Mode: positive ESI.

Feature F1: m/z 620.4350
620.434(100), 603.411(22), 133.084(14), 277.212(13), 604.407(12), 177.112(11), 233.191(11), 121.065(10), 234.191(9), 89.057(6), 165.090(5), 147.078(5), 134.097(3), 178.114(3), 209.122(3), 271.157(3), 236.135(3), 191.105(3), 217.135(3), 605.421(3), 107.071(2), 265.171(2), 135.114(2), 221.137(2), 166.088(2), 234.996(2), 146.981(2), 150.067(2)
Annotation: Composition C32H62NO10+; not identified further. Confidence 0.99. RT = 8.5 min.
Annotated peaks: 620.434 precursor; 604.407 C31H58NO10+ loss of CH4; 603.411 C32H59O10+ loss of NH3; 221.137 C10H21O5+; 191.105 C12H15O2+; 133.084 C6H13O3+; 107.071 C4H11O3+

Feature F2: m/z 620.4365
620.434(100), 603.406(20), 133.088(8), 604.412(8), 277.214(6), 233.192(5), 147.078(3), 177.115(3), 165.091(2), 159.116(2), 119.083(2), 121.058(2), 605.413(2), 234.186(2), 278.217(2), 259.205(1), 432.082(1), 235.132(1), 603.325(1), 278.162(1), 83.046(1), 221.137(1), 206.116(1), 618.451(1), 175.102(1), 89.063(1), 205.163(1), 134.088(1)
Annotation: Composition C32H62NO10+; not identified further. Likely class: Benzene and substituted derivatives. Confidence 0.99. RT = 8.5 min.
Annotated peaks: 620.434 precursor; 603.406 C32H59O10+ loss of NH3; 277.214 C18H29O2+; 259.205 C18H27O+; 235.132 C14H19O3+; 234.186 C15H24NO+; 221.137 C10H21O5+; 206.116 C12H16NO2+; 159.116 C12H15+

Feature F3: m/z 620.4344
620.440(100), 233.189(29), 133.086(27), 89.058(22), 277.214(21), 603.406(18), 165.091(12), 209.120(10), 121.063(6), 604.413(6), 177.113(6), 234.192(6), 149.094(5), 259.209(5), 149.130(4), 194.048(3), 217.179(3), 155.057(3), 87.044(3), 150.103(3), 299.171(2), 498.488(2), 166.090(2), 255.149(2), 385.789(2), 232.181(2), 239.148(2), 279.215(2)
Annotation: Composition C32H62NO10+; not identified further. Confidence 0.99. RT = 8.9 min.
Annotated peaks: 620.440 precursor; 603.406 C32H59O10+ loss of NH3; 279.215 C14H31O5+; 277.214 C18H29O2+; 239.148 C10H23O6+; 217.179 C12H25O3+; 133.086 C6H13O3+; 87.044 C4H7O2+

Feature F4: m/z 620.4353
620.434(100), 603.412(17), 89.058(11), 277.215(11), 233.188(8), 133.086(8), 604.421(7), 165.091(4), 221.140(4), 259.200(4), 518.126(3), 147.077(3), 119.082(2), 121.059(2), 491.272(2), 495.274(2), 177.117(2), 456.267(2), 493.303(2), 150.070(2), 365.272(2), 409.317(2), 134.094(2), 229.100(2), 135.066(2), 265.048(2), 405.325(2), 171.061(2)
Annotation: Composition C32H62NO10+; not identified further. Confidence 0.92. RT = 9.0 min.
Annotated peaks: 620.434 precursor; 603.412 C32H59O10+ loss of NH3; 493.303 C24H45O10+ loss of C8H17N; 409.317 C21H45O7+; 277.215 C18H29O2+; 229.100 C18H13+; 133.086 C6H13O3+

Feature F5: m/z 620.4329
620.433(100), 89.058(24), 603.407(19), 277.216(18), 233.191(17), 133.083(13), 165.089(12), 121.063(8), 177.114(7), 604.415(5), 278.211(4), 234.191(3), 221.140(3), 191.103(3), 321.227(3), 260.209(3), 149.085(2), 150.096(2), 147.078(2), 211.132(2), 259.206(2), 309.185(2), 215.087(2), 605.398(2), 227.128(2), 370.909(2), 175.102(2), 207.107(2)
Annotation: Composition C32H62NO10+; not identified further. Confidence 0.99. RT = 9.0 min.
Annotated peaks: 620.433 precursor; 603.407 C32H59O10+ loss of NH3; 321.227 C16H33O6+; 309.185 C21H25O2+; 278.211 C17H28NO2+; 277.216 C18H29O2+; 259.206 C18H27O+; 227.128 C12H19O4+; 211.132 C12H19O3+; 89.058 C4H9O2+

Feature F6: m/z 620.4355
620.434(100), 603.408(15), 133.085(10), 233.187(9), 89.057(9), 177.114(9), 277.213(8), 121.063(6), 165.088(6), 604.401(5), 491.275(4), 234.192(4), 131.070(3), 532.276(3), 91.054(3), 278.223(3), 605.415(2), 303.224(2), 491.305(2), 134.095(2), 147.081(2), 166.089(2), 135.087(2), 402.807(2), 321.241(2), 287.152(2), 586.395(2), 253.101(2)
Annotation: Composition C32H62NO10+; not identified further. Confidence 0.99. RT = 9.0 min.
Annotated peaks: 620.434 precursor; 604.401 C31H58NO10+ loss of CH4; 603.408 C32H59O10+ loss of NH3; 586.395 C31H56NO9+ loss of CH6O; 321.241 C20H33O3+; 277.213 C18H29O2+; 253.101 C20H13+; 147.081 C10H11O+; 133.085 C6H13O3+; 131.070 C6H11O3+; 91.054 C7H7+

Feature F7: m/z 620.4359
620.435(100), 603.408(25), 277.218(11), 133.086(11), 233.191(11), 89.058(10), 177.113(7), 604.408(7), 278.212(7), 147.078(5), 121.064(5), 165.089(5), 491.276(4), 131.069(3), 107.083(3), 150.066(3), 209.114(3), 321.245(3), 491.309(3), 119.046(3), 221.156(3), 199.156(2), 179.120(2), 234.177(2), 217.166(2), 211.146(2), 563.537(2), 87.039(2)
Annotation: Composition C32H62NO10+; not identified further. Confidence 0.99. RT = 9.1 min.
Annotated peaks: 620.435 precursor; 603.408 C32H59O10+ loss of NH3; 278.212 C17H28NO2+; 277.218 C18H29O2+; 211.146 C16H19+; 147.078 C10H11O+; 133.086 C6H13O3+; 131.069 C6H11O3+

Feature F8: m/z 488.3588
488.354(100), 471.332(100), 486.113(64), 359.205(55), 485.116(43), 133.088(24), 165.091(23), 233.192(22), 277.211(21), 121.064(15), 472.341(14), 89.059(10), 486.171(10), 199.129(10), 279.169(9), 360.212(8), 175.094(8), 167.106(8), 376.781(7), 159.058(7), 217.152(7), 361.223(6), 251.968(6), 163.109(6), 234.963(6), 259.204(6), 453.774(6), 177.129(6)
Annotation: Composition C26H50NO7+; not identified further. Likely class: Benzene and substituted derivatives. Confidence 0.97. RT = 9.2 min.
Annotated peaks: 488.354 precursor; 471.332 C26H47O7+ loss of NH3; 361.223 C18H33O7+ loss of C8H17N; 359.205 C18H31O7+ loss of C8H19N; 259.204 C18H27O+; 167.106 C10H15O2+

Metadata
MS platform: maXis 4G
Run details: run type: blank
Dataset: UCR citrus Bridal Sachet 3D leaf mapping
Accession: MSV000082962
